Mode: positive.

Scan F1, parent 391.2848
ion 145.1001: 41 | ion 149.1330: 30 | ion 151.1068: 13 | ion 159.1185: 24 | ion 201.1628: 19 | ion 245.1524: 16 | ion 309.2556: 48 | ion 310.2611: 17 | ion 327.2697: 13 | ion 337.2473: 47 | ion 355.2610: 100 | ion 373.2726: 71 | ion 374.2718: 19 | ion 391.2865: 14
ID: Ion formula C24H39O4+; adduct and structure open. Class: Steroids and steroid derivatives. Estimated probability 1.00. tR 5.1 min.
Ranked candidates for C24H38O4 [M+H]+: 12-Ketolithocholic acid, CC(CCC(=O)O)C1CCC2C3CCC4CC(O)CCC4(C)C3CC(=O)C12C 0.10; 3beta-Hydroxy-11-oxo-5beta-cholan-24-oic Acid, CC(CCC(=O)O)C1CCC2C3CCC4CC(O)CCC4(C)C3C(=O)CC12C 0.07; 3a,7k-chenodeoxy-cholic-acid, CC(CCC(=O)O)C1CCC2C3C(=O)CC4CC(O)CCC4(C)C3CCC12C 0.04; other 0.79
Assigned peaks: 391.2865 precursor; 373.2726 C24H37O3+ (loss of H2O); 355.2610 C24H35O2+ (loss of 2 H2O); 309.2556 C23H33+ (loss of CH6O4); 245.1524 C16H21O2+; 201.1628 C15H21+; 149.1330 C11H17+; 145.1001 C11H13+

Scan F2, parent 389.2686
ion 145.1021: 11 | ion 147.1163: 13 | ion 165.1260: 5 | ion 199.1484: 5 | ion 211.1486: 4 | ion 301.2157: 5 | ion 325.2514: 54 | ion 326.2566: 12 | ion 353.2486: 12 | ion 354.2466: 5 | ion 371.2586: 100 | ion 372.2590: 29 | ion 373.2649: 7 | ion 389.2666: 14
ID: Ion formula C24H37O4+; adduct and structure open. Class: Steroids and steroid derivatives. Estimated probability 1.00. tR 5.1 min.
Assigned peaks: 389.2666 precursor; 371.2586 C24H35O3+ (loss of H2O); 353.2486 C24H33O2+ (loss of 2 H2O); 325.2514 C23H33O+ (loss of CH2O2 + H2O); 301.2157 C20H29O2+ (loss of C4H8O2); 211.1486 C16H19+; 199.1484 C15H19+; 165.1260 C11H17O+; 147.1163 C11H15+

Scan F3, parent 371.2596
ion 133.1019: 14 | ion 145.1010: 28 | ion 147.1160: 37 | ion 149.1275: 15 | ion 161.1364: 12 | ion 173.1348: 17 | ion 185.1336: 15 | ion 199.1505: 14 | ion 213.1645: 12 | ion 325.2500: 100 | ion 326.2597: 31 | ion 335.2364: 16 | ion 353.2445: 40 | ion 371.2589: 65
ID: Ion formula C24H35O3+; adduct and structure open. Possibly formed in the source. Estimated probability 0.91. tR 5.1 min.
Assigned peaks: 371.2589 precursor; 353.2445 C24H33O2+ (loss of H2O); 335.2364 C24H31O+ (loss of 2 H2O); 326.2597 C23H34O+•; 325.2500 C23H33O+ (loss of CH2O2); 213.1645 C16H21+; 147.1160 C11H15+; 145.1010 C11H13+; 133.1019 C10H13+

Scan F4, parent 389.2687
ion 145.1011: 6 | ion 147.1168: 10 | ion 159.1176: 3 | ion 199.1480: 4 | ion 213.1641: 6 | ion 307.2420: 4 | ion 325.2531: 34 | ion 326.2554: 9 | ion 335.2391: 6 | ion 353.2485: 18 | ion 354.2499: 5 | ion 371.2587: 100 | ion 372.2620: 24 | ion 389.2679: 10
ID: Ion formula C24H37O4+; adduct and structure open. Class: Steroids and steroid derivatives. Estimated probability 1.00. tR 5.1 min.
Assigned peaks: 389.2679 precursor; 371.2587 C24H35O3+ (loss of H2O); 353.2485 C24H33O2+ (loss of 2 H2O); 325.2531 C23H33O+ (loss of CH2O2 + H2O); 307.2420 C23H31+ (loss of CH6O4); 213.1641 C16H21+; 199.1480 C15H19+; 147.1168 C11H15+; 145.1011 C11H13+

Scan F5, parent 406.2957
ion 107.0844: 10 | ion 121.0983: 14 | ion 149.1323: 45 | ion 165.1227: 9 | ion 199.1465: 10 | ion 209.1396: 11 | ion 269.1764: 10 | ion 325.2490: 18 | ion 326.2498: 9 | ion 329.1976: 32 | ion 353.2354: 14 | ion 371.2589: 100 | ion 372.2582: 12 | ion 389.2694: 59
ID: Likely formula C24H36O4 ([M+NH4]+, ion C24H40NO4+). Class: Steroids and steroid derivatives. Estimated probability 0.93. tR 5.1 min.
Ranked candidates for C24H36O4 [M+NH4]+: 3,12-Diketocholanic acid, CC(CCC(=O)O)C1CCC2C3CCC4CC(=O)CCC4(C)C3CC(=O)C12C 0.40; 3,7-Diketocholanic acid, CC(CCC(=O)O)C1CCC2C3C(=O)CC4CC(=O)CCC4(C)C3CCC12C 0.03; other 0.57
Assigned peaks: 389.2694 C24H37O4+ (loss of NH3); 371.2589 C24H35O3+ (loss of H2O + NH3); 209.1396 C12H19NO2+•; 199.1465 C15H19+; 149.1323 C11H17+; 107.0844 C8H11+

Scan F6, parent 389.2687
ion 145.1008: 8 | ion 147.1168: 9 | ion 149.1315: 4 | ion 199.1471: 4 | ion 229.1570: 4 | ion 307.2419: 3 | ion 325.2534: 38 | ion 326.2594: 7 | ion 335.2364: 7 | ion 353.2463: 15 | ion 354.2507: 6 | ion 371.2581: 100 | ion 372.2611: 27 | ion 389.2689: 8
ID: Ion formula C24H37O4+; adduct and structure open. Class: Steroids and steroid derivatives. Estimated probability 1.00. tR 5.1 min.
Assigned peaks: 389.2689 precursor; 371.2581 C24H35O3+ (loss of H2O); 353.2463 C24H33O2+ (loss of 2 H2O); 335.2364 C24H31O+ (loss of 3 H2O); 325.2534 C23H33O+ (loss of CH2O2 + H2O); 149.1315 C11H17+; 147.1168 C11H15+; 145.1008 C11H13+

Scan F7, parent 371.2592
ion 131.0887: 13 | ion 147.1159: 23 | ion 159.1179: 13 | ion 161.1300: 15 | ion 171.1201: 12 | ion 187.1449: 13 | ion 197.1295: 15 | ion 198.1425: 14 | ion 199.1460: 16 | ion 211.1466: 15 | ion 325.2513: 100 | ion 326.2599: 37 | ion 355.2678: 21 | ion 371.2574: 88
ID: Ion formula C24H35O3+; adduct and structure open. Possibly formed in the source. Estimated probability 0.96. tR 5.1 min.
Assigned peaks: 371.2574 precursor; 326.2599 C23H34O+•; 325.2513 C23H33O+ (loss of CH2O2); 211.1466 C16H19+; 147.1159 C11H15+

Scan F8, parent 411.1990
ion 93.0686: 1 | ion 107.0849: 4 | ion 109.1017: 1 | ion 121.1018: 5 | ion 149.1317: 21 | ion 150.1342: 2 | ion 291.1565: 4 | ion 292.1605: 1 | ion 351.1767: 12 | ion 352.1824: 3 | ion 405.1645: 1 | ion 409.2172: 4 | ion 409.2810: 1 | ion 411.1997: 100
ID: Likely formula C19H32O8 ([M+Na]+, ion C19H32NaO8+). Class: Carboxylic acids and derivatives. Estimated probability 0.97. tR 5.2 min.
Assigned peaks: 411.1997 precursor; 351.1767 C17H28NaO6+ (loss of C2H4O2); 291.1565 C15H24NaO4+; 149.1317 C11H17+; 121.1018 C9H13+; 109.1017 C8H13+; 107.0849 C8H11+

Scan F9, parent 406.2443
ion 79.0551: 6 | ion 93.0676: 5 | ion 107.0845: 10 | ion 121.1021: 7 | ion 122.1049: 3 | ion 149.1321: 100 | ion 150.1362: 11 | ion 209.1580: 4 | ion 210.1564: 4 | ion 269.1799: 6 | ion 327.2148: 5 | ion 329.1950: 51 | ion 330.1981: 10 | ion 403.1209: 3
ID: Likely formula C19H32O8 ([M+NH4]+, ion C19H36NO8+). Class: Carboxylic acids and derivatives. Estimated probability 0.96. tR 5.2 min.
Assigned peaks: 329.1950 C17H29O6+ (loss of C2H7NO2); 327.2148 C18H31O5+ (loss of CH5NO3); 149.1321 C11H17+; 107.0845 C8H11+; 79.0551 C6H7+

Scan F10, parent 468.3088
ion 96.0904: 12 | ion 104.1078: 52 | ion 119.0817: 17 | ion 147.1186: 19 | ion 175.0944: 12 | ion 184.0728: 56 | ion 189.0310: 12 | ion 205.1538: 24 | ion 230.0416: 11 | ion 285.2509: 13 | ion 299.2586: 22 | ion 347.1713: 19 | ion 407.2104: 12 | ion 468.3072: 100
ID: Lipid: LPC 14:0 (C22H46NO7P, [M+H]+). Branching and the place of the chain on the backbone are not determined. tR 5.2 min.
Assigned peaks: 468.3072 precursor; 299.2586 C18H35O3+; 230.0416 C5H13NO7P+; 189.0310 C7H10O4P+; 184.0728 C5H15NO4P+; 104.1078 C5H14NO+

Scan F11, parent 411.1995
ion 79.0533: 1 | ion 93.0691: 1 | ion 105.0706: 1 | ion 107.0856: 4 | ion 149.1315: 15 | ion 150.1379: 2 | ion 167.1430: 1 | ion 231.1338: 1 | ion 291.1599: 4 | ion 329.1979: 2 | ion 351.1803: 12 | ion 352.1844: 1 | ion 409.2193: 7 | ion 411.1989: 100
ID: Likely formula C19H32O8 ([M+Na]+, ion C19H32NaO8+). Class: Carboxylic acids and derivatives. Estimated probability 0.98. tR 5.3 min.
Assigned peaks: 411.1989 precursor; 351.1803 C19H27O6+ (loss of H5NaO2); 291.1599 C17H23O4+; 231.1338 C13H20NaO2+; 167.1430 C11H19O+; 149.1315 C11H17+; 107.0856 C8H11+; 105.0706 C8H9+; 93.0691 C7H9+; 79.0533 C6H7+

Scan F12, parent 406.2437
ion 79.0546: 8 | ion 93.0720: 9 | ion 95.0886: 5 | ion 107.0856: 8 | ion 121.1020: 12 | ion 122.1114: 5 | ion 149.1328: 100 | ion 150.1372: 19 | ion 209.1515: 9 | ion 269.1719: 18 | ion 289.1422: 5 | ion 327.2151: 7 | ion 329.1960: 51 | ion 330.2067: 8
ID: Likely formula C19H32O8 ([M+NH4]+, ion C19H36NO8+). Class: Carboxylic acids and derivatives. Estimated probability 0.94. tR 5.3 min.
Assigned peaks: 329.1960 C17H29O6+ (loss of C2H7NO2); 327.2151 C18H31O5+ (loss of CH5NO3); 289.1422 C17H21O4+; 149.1328 C11H17+; 107.0856 C8H11+; 79.0546 C6H7+

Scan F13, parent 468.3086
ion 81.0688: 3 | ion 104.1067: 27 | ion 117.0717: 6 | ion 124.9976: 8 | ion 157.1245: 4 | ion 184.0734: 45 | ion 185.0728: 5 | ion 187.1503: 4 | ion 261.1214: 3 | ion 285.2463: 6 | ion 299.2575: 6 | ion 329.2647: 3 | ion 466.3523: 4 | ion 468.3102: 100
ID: Fragments are those of a lysophosphatidylcholine. Mass fits LPC 14:0, C22H46NO7P, as [M+H]+. tR 5.3 min.
Assigned peaks: 468.3102 precursor; 299.2575 C18H35O3+; 285.2463 C20H31N+•; 184.0734 C5H15NO4P+; 104.1067 C5H14NO+; 81.0688 C6H9+

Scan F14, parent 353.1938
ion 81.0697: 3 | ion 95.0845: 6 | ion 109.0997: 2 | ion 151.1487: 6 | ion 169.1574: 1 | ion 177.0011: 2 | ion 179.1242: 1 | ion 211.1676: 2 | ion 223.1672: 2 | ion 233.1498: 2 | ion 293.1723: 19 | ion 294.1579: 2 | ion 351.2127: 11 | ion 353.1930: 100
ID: Likely formula C17H30O6 ([M+Na]+, ion C17H30NaO6+). Estimated probability 0.93. tR 5.6 min.
Ranked candidates for C17H30O6 [M+Na]+: (3,7-diacetyloxy-2,8-dimethylnonan-5-yl) acetate, CC(=O)OC(CC(OC(C)=O)C(C)C)CC(OC(C)=O)C(C)C 0.11; 2,2-bis(acetyloxymethyl)nonyl acetate, CCCCCCCC(COC(C)=O)(COC(C)=O)COC(C)=O 0.11; other 0.78
Assigned peaks: 353.1930 precursor; 293.1723 C15H26NaO4+ (loss of C2H4O2); 233.1498 C13H22NaO2+; 223.1672 C12H24NaO2+; 169.1574 C11H21O+; 151.1487 C11H19+; 95.0845 C7H11+; 81.0697 C6H9+

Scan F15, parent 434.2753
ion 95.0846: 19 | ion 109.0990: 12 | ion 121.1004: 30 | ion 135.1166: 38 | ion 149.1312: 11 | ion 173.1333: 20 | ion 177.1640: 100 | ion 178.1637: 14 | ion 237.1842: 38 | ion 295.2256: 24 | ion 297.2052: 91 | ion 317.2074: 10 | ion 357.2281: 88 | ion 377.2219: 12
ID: Likely formula C21H36O8 ([M+NH4]+, ion C21H40NO8+). Class: Carboxylic acids and derivatives. Estimated probability 0.94. tR 5.7 min.
Ranked candidates for C21H36O8 [M+NH4]+: [7-acetyloxy-4,4-bis(3-acetyloxypropyl)heptyl] acetate, CC(=O)OCCCC(CCCOC(C)=O)(CCCOC(C)=O)CCCOC(C)=O 0.07; [(2S,3S,4R)-2,3,4-triacetyloxytridecyl] acetate, CCCCCCCCCC(OC(C)=O)C(OC(C)=O)C(COC(C)=O)OC(C)=O 0.05; other 0.88
Assigned peaks: 357.2281 C19H33O6+ (loss of C2H7NO2); 297.2052 C17H29O4+; 295.2256 C18H31O3+; 237.1842 C15H25O2+; 177.1640 C13H21+; 149.1312 C11H17+; 135.1166 C10H15+; 121.1004 C9H13+; 95.0846 C7H11+

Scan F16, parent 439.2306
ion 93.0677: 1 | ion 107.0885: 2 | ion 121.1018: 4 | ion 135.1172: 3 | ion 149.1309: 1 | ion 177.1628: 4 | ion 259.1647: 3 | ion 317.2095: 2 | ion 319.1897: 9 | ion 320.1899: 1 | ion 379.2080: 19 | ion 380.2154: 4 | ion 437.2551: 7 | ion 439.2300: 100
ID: Likely formula C21H36O8 ([M+Na]+, ion C21H36NaO8+). Class: Carboxylic acids and derivatives. Estimated probability 0.96. tR 5.7 min.
Assigned peaks: 439.2300 precursor; 379.2080 C19H32NaO6+ (loss of C2H4O2); 319.1897 C19H27O4+; 259.1647 C15H24NaO2+; 177.1628 C13H21+; 135.1172 C10H15+; 121.1018 C9H13+

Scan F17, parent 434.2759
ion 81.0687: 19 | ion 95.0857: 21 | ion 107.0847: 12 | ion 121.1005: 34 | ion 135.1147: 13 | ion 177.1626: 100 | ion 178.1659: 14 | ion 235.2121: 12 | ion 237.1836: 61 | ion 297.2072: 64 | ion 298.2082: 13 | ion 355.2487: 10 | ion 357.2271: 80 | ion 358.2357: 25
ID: Ion formula C21H40NO8+; adduct and structure open. Class: Carboxylic acids and derivatives. Estimated probability 1.00. tR 5.7 min.
Assigned peaks: 357.2271 C19H33O6+ (loss of C2H7NO2); 355.2487 C20H35O5+ (loss of CH5NO3); 237.1836 C15H25O2+; 177.1626 C13H21+; 121.1005 C9H13+; 107.0847 C8H11+; 95.0857 C7H11+; 81.0687 C6H9+

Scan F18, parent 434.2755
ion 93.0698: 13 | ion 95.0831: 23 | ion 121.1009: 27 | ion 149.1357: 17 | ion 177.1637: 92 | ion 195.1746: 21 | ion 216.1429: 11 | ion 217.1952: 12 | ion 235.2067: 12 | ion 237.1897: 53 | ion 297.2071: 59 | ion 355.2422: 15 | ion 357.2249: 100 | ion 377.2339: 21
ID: Likely formula C21H36O8 ([M+NH4]+, ion C21H40NO8+). Class: Carboxylic acids and derivatives. Estimated probability 0.95. tR 5.7 min.
Ranked candidates for C21H36O8 [M+NH4]+: [7-acetyloxy-4,4-bis(3-acetyloxypropyl)heptyl] acetate, CC(=O)OCCCC(CCCOC(C)=O)(CCCOC(C)=O)CCCOC(C)=O 0.07; [(2S,3S,4R)-2,3,4-triacetyloxytridecyl] acetate, CCCCCCCCCC(OC(C)=O)C(OC(C)=O)C(COC(C)=O)OC(C)=O 0.05; other 0.88
Assigned peaks: 357.2249 C19H33O6+ (loss of C2H7NO2); 297.2071 C17H29O4+; 217.1952 C16H25+; 195.1746 C13H23O+; 177.1637 C13H21+; 121.1009 C9H13+; 93.0698 C7H9+

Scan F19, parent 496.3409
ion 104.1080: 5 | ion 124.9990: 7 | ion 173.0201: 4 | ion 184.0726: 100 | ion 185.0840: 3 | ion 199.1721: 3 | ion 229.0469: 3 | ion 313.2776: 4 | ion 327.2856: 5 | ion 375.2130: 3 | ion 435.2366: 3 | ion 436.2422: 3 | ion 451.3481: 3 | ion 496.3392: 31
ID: [M+H]+ of LPC 16:0, C24H50NO7P (rule-based lipid annotation). Branching and the place of the chain on the backbone are not determined. tR 5.7 min.
Assigned peaks: 496.3392 precursor; 184.0726 C5H15NO4P+; 124.9990 C2H6O4P+

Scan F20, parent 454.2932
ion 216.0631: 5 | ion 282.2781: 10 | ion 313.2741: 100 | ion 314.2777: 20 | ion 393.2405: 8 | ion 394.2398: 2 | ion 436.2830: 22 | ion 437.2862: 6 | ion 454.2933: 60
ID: Lipid: LPE 16:0 (C21H44NO7P, [M+H]+). The spectrum gives chain length, not branching or attachment site. tR 5.8 min.
Assigned peaks: 454.2933 precursor; 436.2830 C21H43NO6P+ (loss of H2O); 393.2405 C19H38O6P+ (loss of C2H7NO); 313.2741 C19H37O3+; 282.2781 C18H36NO+; 216.0631 C5H15NO6P+

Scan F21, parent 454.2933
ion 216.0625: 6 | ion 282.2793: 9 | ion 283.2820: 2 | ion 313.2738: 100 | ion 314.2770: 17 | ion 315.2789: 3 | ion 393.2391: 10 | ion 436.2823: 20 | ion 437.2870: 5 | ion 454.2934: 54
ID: Level 3: LPE 16:0 | C21H44NO7P | [M+H]+. Branching and the place of the chain on the backbone are not determined. tR 5.8 min.
Assigned peaks: 454.2934 precursor; 436.2823 C21H43NO6P+ (loss of H2O); 393.2391 C19H38O6P+ (loss of C2H7NO); 313.2738 C19H37O3+; 282.2793 C18H36NO+; 216.0625 C5H15NO6P+

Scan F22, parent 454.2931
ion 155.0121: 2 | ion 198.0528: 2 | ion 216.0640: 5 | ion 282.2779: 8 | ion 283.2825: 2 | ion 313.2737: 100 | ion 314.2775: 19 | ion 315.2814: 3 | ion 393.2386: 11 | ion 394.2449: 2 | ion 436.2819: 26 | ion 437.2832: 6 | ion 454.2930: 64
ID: Lipid: LPE 16:0 (C21H44NO7P, [M+H]+). Branching and the place of the chain on the backbone are not determined. tR 5.8 min.
Assigned peaks: 454.2930 precursor; 436.2819 C21H43NO6P+ (loss of H2O); 393.2386 C19H38O6P+ (loss of C2H7NO); 313.2737 C19H37O3+; 282.2779 C18H36NO+

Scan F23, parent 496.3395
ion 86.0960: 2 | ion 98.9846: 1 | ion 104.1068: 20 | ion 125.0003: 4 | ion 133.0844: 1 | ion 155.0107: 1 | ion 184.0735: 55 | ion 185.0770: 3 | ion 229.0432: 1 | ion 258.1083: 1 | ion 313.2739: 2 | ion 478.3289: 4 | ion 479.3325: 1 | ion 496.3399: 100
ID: LPC 16:0, C24H50NO7P, [M+H]+; lysophosphatidylcholine by its class-specific fragments. The spectrum gives chain length, not branching or attachment site. tR 5.8 min.
Assigned peaks: 496.3399 precursor; 478.3289 C24H49NO6P+ (loss of H2O); 184.0735 C5H15NO4P+; 125.0003 C2H6O4P+; 104.1068 C5H14NO+

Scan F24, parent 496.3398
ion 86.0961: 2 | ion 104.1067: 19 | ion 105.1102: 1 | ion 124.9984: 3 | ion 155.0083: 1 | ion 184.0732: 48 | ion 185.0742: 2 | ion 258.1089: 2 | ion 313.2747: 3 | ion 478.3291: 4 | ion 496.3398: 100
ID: LPC 16:0, C24H50NO7P, [M+H]+; lysophosphatidylcholine by its class-specific fragments. tR 5.8 min.
Assigned peaks: 496.3398 precursor; 478.3291 C24H49NO6P+ (loss of H2O); 313.2747 C19H37O3+; 184.0732 C5H15NO4P+; 104.1067 C5H14NO+; 86.0961 C5H12N+

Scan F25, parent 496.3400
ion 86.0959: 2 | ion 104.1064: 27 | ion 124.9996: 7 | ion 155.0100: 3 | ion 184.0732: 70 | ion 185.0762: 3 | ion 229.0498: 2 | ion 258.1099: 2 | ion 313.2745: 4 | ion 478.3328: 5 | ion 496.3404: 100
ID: [M+H]+ of LPC 16:0, C24H50NO7P (rule-based lipid annotation). Branching and the place of the chain on the backbone are not determined. tR 5.9 min.
Assigned peaks: 496.3404 precursor; 313.2745 C19H37O3+; 184.0732 C5H15NO4P+; 155.0100 C3H8O5P+; 124.9996 C2H6O4P+; 104.1064 C5H14NO+

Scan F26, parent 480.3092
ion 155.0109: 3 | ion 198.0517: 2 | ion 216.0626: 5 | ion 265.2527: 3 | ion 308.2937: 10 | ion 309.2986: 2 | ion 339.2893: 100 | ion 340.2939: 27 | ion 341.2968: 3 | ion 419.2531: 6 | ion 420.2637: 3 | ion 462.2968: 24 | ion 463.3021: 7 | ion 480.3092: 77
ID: Lipid: LPE 18:1 (C23H46NO7P, [M+H]+). The chain is known only by its carbons and double bonds. tR 5.9 min.
Assigned peaks: 480.3092 precursor; 462.2968 C23H45NO6P+ (loss of H2O); 419.2531 C21H40O6P+ (loss of C2H7NO); 339.2893 C21H39O3+; 308.2937 C20H38NO+; 216.0626 C5H15NO6P+

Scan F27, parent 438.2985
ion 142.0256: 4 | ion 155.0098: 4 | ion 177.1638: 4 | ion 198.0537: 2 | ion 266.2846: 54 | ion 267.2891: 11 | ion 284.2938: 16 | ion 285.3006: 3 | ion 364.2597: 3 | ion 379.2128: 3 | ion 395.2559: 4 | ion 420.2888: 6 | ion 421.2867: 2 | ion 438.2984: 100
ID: C21H44NO6P, [M+H]+: LPE O-16:1 or an isomer (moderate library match). Double-bond position and branching are not determined. Belongs to ether lysophosphatidylethanolamine. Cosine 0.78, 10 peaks. tR 6.0 min.
Assigned peaks: 438.2984 precursor; 420.2888 C21H43NO5P+ (loss of H2O); 364.2597 C18H39NO4P+ (loss of C3H6O2); 284.2938 C18H38NO+; 266.2846 C18H36N+; 155.0098 C3H8O5P+; 142.0256 C2H9NO4P+

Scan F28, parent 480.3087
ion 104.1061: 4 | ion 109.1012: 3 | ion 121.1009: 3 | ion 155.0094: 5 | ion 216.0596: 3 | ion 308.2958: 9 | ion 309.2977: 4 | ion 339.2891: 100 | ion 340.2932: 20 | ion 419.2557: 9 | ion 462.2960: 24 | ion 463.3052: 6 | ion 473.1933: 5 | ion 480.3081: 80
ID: Fragments are those of a lysophosphatidylethanolamine. Mass fits LPE 18:1, C23H46NO7P, as [M+H]+. The chain is known only by its carbons and double bonds. tR 6.0 min.
Assigned peaks: 480.3081 precursor; 462.2960 C23H45NO6P+ (loss of H2O); 419.2557 C21H40O6P+ (loss of C2H7NO); 339.2891 C21H39O3+; 308.2958 C20H38NO+; 155.0094 C3H8O5P+

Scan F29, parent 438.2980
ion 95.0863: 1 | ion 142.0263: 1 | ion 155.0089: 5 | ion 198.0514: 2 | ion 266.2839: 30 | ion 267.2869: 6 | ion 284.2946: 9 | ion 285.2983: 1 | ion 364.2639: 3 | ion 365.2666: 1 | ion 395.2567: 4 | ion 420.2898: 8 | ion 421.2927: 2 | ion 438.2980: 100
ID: C21H44NO6P, [M+H]+: LPE O-16:1 or an isomer (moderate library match). The chain is known only by its carbons and double bonds. Class: ether lysophosphatidylethanolamine. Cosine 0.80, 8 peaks. tR 6.0 min.
Assigned peaks: 438.2980 precursor; 284.2946 C18H38NO+; 266.2839 C18H36N+; 198.0514 C5H13NO5P+; 142.0263 C2H9NO4P+; 95.0863 C7H11+

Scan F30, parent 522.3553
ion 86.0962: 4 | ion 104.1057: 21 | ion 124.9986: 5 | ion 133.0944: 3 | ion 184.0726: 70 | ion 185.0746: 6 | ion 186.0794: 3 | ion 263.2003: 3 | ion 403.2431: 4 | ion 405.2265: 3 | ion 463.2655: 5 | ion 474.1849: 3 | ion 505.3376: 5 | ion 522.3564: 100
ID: Fragments are those of a lysophosphatidylcholine. Mass fits LPC 18:1, C26H52NO7P, as [M+H]+. tR 6.0 min.
Assigned peaks: 522.3564 precursor; 184.0726 C5H15NO4P+; 124.9986 C2H6O4P+; 104.1057 C5H14NO+; 86.0962 C5H12N+

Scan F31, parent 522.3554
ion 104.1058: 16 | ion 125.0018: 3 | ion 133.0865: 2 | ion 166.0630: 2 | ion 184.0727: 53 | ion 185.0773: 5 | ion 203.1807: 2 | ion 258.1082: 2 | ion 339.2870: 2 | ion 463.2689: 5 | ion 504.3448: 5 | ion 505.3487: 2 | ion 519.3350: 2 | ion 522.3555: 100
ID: Fragments are those of a lysophosphatidylcholine. Mass fits LPC 18:1, C26H52NO7P, as [M+H]+. Double-bond position and branching are not determined. tR 6.0 min.
Assigned peaks: 522.3555 precursor; 504.3448 C26H51NO6P+ (loss of H2O); 258.1082 C8H21NO6P+; 184.0727 C5H15NO4P+; 104.1058 C5H14NO+

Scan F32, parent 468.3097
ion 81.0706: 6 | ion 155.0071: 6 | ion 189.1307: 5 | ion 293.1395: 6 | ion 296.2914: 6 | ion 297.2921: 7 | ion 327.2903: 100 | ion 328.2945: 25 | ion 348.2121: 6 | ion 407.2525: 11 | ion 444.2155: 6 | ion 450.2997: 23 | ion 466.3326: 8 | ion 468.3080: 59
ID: Level 3: LPE 17:0 | C22H46NO7P | [M+H]+. tR 6.1 min.
Assigned peaks: 468.3080 precursor; 450.2997 C22H45NO6P+ (loss of H2O); 407.2525 C20H40O6P+ (loss of C2H7NO); 327.2903 C20H39O3+; 81.0706 C6H9+

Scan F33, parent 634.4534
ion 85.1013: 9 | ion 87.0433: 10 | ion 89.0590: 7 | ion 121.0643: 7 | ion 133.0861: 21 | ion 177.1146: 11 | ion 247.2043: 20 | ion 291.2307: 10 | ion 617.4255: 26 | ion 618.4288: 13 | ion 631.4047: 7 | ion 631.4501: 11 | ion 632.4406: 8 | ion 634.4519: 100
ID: Ion formula C33H64NO10+; adduct and structure open. Estimated probability 0.92. tR 6.4 min.
Assigned peaks: 634.4519 precursor; 617.4255 C33H61O10+ (loss of NH3); 291.2307 C19H31O2+; 247.2043 C17H27O+; 177.1146 C11H15NO+•; 133.0861 C6H13O3+; 121.0643 C8H9O+; 89.0590 C4H9O2+; 87.0433 C4H7O2+; 85.1013 C6H13+

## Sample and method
Source: Homo sapiens
Acquired on: maXis
Study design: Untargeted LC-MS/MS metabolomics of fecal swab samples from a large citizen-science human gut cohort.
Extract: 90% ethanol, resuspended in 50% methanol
Clinical group: healthy
Material: feces
Data set: AmericanGut3K dataset
